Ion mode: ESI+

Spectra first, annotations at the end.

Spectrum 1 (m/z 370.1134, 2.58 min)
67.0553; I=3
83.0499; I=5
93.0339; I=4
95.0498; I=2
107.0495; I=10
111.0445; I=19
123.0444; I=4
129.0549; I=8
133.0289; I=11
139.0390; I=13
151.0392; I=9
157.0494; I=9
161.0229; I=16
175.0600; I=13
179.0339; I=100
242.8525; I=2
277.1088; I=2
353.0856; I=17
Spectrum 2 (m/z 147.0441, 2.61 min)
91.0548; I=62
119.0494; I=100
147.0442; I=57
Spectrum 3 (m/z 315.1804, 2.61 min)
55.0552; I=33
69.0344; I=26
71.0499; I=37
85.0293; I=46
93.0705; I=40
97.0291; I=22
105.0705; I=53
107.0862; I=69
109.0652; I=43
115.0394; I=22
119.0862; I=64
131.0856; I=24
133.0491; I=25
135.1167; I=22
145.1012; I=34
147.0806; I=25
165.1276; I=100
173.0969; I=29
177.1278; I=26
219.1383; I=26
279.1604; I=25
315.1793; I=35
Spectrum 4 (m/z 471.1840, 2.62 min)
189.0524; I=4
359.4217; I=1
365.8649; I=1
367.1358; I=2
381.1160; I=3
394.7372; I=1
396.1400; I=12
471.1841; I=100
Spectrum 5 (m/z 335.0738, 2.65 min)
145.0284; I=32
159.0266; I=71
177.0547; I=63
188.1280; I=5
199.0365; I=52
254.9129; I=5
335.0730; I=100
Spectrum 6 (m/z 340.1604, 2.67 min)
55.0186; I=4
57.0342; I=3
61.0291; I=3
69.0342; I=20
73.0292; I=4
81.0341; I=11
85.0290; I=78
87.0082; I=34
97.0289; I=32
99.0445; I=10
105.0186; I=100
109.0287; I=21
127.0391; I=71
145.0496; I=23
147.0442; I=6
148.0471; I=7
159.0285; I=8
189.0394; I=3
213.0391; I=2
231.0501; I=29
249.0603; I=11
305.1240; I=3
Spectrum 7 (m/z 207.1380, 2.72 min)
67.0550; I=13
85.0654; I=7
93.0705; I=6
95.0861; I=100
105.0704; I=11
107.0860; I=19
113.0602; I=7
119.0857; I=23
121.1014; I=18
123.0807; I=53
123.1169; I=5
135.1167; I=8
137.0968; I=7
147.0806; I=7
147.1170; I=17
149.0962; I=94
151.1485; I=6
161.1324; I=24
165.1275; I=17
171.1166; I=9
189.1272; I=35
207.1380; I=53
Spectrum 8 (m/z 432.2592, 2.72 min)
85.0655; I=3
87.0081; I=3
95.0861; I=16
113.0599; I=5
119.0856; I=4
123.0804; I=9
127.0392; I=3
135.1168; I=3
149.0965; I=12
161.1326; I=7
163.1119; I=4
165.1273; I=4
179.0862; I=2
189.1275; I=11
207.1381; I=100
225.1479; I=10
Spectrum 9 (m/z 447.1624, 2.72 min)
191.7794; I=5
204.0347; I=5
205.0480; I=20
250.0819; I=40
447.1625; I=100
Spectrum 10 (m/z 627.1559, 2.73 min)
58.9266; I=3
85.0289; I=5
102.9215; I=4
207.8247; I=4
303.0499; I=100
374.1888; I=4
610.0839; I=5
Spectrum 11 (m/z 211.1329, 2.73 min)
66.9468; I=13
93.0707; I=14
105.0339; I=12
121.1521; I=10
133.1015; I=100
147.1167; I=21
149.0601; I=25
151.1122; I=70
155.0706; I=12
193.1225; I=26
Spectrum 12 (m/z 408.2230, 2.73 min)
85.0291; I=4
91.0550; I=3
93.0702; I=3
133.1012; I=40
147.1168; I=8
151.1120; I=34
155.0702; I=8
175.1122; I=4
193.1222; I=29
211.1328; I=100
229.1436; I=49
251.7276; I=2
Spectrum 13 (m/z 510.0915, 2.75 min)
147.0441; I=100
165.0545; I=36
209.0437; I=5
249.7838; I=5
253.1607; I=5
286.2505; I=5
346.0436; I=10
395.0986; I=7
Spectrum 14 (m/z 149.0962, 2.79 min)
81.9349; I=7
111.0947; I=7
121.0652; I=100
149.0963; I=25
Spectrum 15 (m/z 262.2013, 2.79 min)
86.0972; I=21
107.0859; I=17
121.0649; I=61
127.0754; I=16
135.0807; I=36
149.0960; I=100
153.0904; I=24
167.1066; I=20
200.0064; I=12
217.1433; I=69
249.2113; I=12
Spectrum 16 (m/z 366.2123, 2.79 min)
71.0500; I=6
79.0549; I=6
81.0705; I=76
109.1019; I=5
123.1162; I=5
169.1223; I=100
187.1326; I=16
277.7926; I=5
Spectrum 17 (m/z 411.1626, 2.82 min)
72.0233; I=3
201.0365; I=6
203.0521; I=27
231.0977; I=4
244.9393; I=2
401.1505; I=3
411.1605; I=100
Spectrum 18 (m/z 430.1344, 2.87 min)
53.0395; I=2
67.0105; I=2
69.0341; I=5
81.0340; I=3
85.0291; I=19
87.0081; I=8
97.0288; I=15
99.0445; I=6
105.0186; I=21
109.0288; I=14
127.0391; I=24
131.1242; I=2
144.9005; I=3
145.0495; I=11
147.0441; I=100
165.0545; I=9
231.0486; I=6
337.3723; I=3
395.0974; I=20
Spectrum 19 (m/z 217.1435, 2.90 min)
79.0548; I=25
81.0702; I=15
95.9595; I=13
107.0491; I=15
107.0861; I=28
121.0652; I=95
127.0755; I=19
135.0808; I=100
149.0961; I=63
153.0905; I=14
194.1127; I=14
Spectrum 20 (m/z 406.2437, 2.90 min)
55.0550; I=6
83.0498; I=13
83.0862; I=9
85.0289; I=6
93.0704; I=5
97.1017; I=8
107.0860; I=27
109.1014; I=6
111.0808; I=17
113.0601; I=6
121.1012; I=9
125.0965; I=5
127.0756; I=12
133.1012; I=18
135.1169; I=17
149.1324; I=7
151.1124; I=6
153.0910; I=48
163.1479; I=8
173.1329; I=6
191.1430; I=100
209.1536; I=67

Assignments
1 (370.1134): Ion C16H20NO9+, likely [M+NH4]+ of C16H16O9; structure open.
Peak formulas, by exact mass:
  83.0499 C5H7O+
  93.0339 C6H5O+
  107.0495 C7H7O+
  111.0445 C6H7O2+
  123.0444 C7H7O2+
  129.0549 C6H9O3+
  133.0289 C8H5O2+
  139.0390 C7H7O3+
  151.0392 C8H7O3+
  157.0494 C7H9O4+
  161.0229 C9H5O3+
  175.0600 C7H11O5+
  179.0339 C9H7O4+
Ranked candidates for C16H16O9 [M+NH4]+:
  0.19 Chlorogenoquinone (Not validated), O=C(C=CC1=CC(=O)C(=O)C=C1)OC1CC(O)(C(=O)O)CC(O)C1O
  0.81 not listed
2 (147.0441): Ion formula C9H7O2+; adduct and structure open.
Peak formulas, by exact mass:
  91.0548 C7H7+ (loss of C2O2)
  119.0494 C8H7O+ (loss of CO)
  147.0442 C9H7O2+ precursor
3 (315.1804): Ion formula C16H27O6+; adduct and structure open.
Peak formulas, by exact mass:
  55.0552 C4H7+
  69.0344 C4H5O+
  71.0499 C4H7O+
  85.0293 C4H5O2+
  93.0705 C7H9+
  97.0291 C5H5O2+
  105.0705 C8H9+
  107.0862 C8H11+
  109.0652 C7H9O+
  115.0394 C5H7O3+
  119.0862 C9H11+
  131.0856 C10H11+
  133.0491 C5H9O4+
  135.1167 C10H15+
  145.1012 C11H13+
  147.0806 C10H11O+
  165.1276 C11H17O+
  173.0969 C12H13O+
  177.1278 C12H17O+
  219.1383 C14H19O2+ (loss of C2H8O4)
  279.1604 C16H23O4+ (loss of 2 H2O)
  315.1793 C16H27O6+ precursor
4 (471.1840): No annotation.
5 (335.0738): Ion C14H16NaO8+, likely [M+Na]+ of C14H16O8; structure open. Likely class: Cinnamic acids and derivatives.
Peak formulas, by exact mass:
  145.0284 C9H5O2+
  159.0266 C4H8NaO5+
  177.0547 C10H9O3+
  199.0365 C10H8NaO3+
  335.0730 C14H16NaO8+ precursor
Ranked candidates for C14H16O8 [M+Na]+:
  0.07 COc1cc(C=CC(=O)OCC(O)C(O)C(=O)O)ccc1O (in silico)
  0.06 COc1cc(C=CC(=O)OC(C(=O)O)C(O)CO)ccc1O (in silico)
  0.87 not listed
6 (340.1604): Ion C13H26NO9+, likely [M+NH4]+ of C13H22O9; structure open.
Peak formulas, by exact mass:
  69.0342 C4H5O+
  81.0341 C5H5O+
  85.0290 C4H5O2+
  87.0082 C3H3O3+
  97.0289 C5H5O2+
  99.0445 C5H7O2+
  105.0186 C3H5O4+
  109.0287 C6H5O2+
  127.0391 C6H7O3+
  145.0496 C6H9O4+
  147.0442 C9H7O2+
  159.0285 C6H7O5+
Ranked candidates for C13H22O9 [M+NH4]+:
  0.11 CCCCOC1OC(COC(=O)CC(=O)O)C(O)C(O)C1O (in silico)
  0.03 CC(C)COC1OC(COC(=O)CC(=O)O)C(O)C(O)C1O (in silico)
  0.86 not listed
7 (207.1380): Ion formula C13H19O2+; adduct and structure open. Possibly an in-source product of 8.
Peak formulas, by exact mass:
  67.0550 C5H7+
  85.0654 C5H9O+
  93.0705 C7H9+
  95.0861 C7H11+
  105.0704 C8H9+
  107.0860 C8H11+
  113.0602 C6H9O2+ (loss of C7H10)
  119.0857 C9H11+ (loss of C4H8O2)
  121.1014 C9H13+ (loss of C4H6O2)
  123.0807 C8H11O+ (loss of C5H8O)
  123.1169 C9H15+ (loss of C4H4O2)
  135.1167 C10H15+ (loss of C3H4O2)
  137.0968 C9H13O+ (loss of C4H6O)
  147.0806 C10H11O+ (loss of C3H8O)
  147.1170 C11H15+ (loss of C2H4O2)
  149.0962 C10H13O+ (loss of C3H6O)
  151.1485 C11H19+ (loss of C2O2)
  161.1324 C12H17+ (loss of CH2O2)
  165.1275 C11H17O+ (loss of C2H2O)
  171.1166 C13H15+ (loss of 2 H2O)
  189.1272 C13H17O+ (loss of H2O)
  207.1380 C13H19O2+ precursor
8 (432.2592): Ion C21H38NO8+, likely [M+NH4]+ of C21H34O8; structure open.
Peak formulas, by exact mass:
  95.0861 C7H11+
  113.0599 C6H9O2+
  123.0804 C8H11O+
  149.0965 C10H13O+
  161.1326 C12H17+
  165.1273 C11H17O+
  189.1275 C13H17O+
  207.1381 C13H19O2+
9 (447.1624): Ion formula C21H28NaO9+; adduct and structure open.
Peak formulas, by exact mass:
  205.0480 C9H10NaO4+
  250.0819 C11H15NaO5+•
  447.1625 C21H28NaO9+ precursor
Ranked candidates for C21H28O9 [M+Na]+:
  0.11 COc1cc(C(O)C(CO)Oc2c(OC)cc(C(C)O)cc2OC)cc(OC)c1O
  0.89 not listed
10 (627.1559): Ion formula C27H31O17+; adduct and structure open. Likely class: Flavonoids.
Peak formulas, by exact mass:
  85.0289 C4H5O2+
  303.0499 C15H11O7+
Ranked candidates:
  0.12 q-Gal-glu, O=c1c(OC2OC(CO)C(O)C(O)C2O)c(-c2ccc(O)c(O)c2)oc2cc(OC3OC(CO)C(O)C(O)C3O)cc(O)c12 as [M+H]+
  0.03 Quercetin 7,4'-diglucoside, O=c1c(O)c(-c2ccc(OC3OC(CO)C(O)C(O)C3O)c(O)c2)oc2cc(OC3OC(CO)C(O)C(O)C3O)cc(O)c12 as [M+H]+
  0.03 Quercetin 3-O-sophoroside, O=c1c(OC2OC(CO)C(O)C(O)C2OC2OC(CO)C(O)C(O)C2O)c(-c2ccc(O)c(O)c2)oc2cc(O)cc(O)c12 as [M+H]+
  0.03 Delphinidin 3,5-diglucoside, OCC1OC(Oc2cc3c(OC4OC(CO)C(O)C(O)C4O)cc(O)cc3[o+]c2-c2cc(O)c(O)c(O)c2)C(O)C(O)C1O as [M]+
  0.79 not listed
11 (211.1329): Ion formula C12H19O3+; adduct and structure open.
Peak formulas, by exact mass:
  93.0707 C7H9+
  105.0339 C7H5O+
  133.1015 C10H13+ (loss of C2H6O3)
  147.1167 C11H15+ (loss of CH2O2 + H2O)
  149.0601 C9H9O2+ (loss of C3H10O)
  151.1122 C10H15O+ (loss of C2H4O2)
  155.0706 C8H11O3+ (loss of C4H8)
  193.1225 C12H17O2+ (loss of H2O)
12 (408.2230): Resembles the [M+NH4]+ spectrum of 12:4+3O fatty acyl hexoside (O=C(O)CC1CCC(=O)C1CC=CCCOC1OC(CO)C(O)C(O)C1O, m/z 406.2072); the precursor differs by +H2. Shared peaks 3, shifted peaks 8. Likely C18H30O9, observed as [M+NH4]+. The scaffold is a hypothesis.
Peak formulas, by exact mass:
  85.0291 C4H5O2+
  91.0550 C7H7+
  93.0702 C7H9+
  133.1012 C10H13+
  147.1168 C11H15+
  151.1120 C10H15O+
  175.1122 C12H15O+
  193.1222 C12H17O2+
  211.1328 C12H19O3+
  229.1436 C12H21O4+
13 (510.0915): Unknown.
14 (149.0962): Ion C10H13O+, likely [M+H]+ of C10H12O; structure open.
Peak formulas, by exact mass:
  121.0652 C8H9O+ (loss of C2H4)
  149.0963 C10H13O+ precursor
Ranked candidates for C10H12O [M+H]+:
  0.16 Anethole, CC=Cc1ccc(OC)cc1
  0.04 Estragole, C=CCc1ccc(OC)cc1
  0.80 not listed
15 (262.2013): Best ion formula, uncertain: C13H28NO4+.
Peak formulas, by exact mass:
  86.0972 C5H12N+
  107.0859 C8H11+
  121.0649 C8H9O+
  127.0754 C7H11O2+
  135.0807 C9H11O+
  149.0960 C10H13O+
  167.1066 C10H15O2+ (loss of C3H13NO2)
  217.1433 C11H21O4+ (loss of C2H7N)
16 (366.2123): Ion C16H32NO8+, likely [M+NH4]+ of C16H28O8; structure open.
Peak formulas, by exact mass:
  71.0500 C4H7O+
  79.0549 C6H7+
  81.0705 C6H9+
  109.1019 C8H13+
  123.1162 C9H15+
  169.1223 C10H17O2+
  187.1326 C10H19O3+
17 (411.1626): No confident match or formula.
18 (430.1344): Ion C18H24NO11+, likely [M+NH4]+ of C18H20O11; structure open. Likely class: Organooxygen compounds.
Peak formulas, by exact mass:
  69.0341 C4H5O+
  85.0291 C4H5O2+
  87.0081 C3H3O3+
  97.0288 C5H5O2+
  99.0445 C5H7O2+
  105.0186 C3H5O4+
  109.0288 C6H5O2+
  127.0391 C6H7O3+
  145.0495 C6H9O4+
  147.0441 C9H7O2+
  165.0545 C9H9O3+
  395.0974 C18H19O10+ (loss of H2O + NH3)
Ranked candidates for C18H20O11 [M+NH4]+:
  0.19 O=C(O)C=Cc1ccc(OC2OC(COC(=O)CC(=O)O)C(O)C(O)C2O)cc1 (in silico)
  0.81 not listed
19 (217.1435): Ion C11H21O4+, likely [M+H]+ of C11H20O4; structure open.
Peak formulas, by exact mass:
  79.0548 C6H7+
  81.0702 C6H9+
  107.0491 C7H7O+
  107.0861 C8H11+
  121.0652 C8H9O+ (loss of C3H12O3)
  127.0755 C7H11O2+ (loss of C4H10O2)
  135.0808 C9H11O+ (loss of C2H10O3)
  149.0961 C10H13O+ (loss of CH8O3)
  153.0905 C9H13O2+ (loss of C2H8O2)
20 (406.2437): Ion C19H36NO8+, likely [M+NH4]+ of C19H32O8; structure open.
Peak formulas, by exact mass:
  55.0550 C4H7+
  83.0498 C5H7O+
  83.0862 C6H11+
  85.0289 C4H5O2+
  93.0704 C7H9+
  97.1017 C7H13+
  107.0860 C8H11+
  109.1014 C8H13+
  111.0808 C7H11O+
  113.0601 C6H9O2+
  121.1012 C9H13+
  125.0965 C8H13O+
  127.0756 C7H11O2+
  133.1012 C10H13+
  135.1169 C10H15+
  149.1324 C11H17+
  151.1124 C10H15O+
  153.0910 C9H13O2+
  163.1479 C12H19+
  173.1329 C13H17+
  191.1430 C13H19O+
  209.1536 C13H21O2+
